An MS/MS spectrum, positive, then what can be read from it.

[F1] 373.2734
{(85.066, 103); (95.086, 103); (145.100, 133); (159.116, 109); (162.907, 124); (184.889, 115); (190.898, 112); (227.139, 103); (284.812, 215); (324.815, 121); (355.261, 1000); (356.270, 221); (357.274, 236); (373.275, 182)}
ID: Composition C24H37O3+; not identified further. Confidence 0.94. Retention time: 8.8 min.
Fragment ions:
- 373.275 C24H37O3+ precursor
- 356.270 C24H36O2+•
- 355.261 C24H35O2+ (H2O lost)
- 159.116 C12H15+
- 145.100 C11H13+
- 95.086 C7H11+

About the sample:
Organism: Homo sapiens
Mass spectrometer: impact
Time: day 0
Material: feces
Extract: ethanol-water (9:1)
Method: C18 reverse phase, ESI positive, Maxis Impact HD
Clinical group: healthy
Study: Malawi Legume Study
Accession: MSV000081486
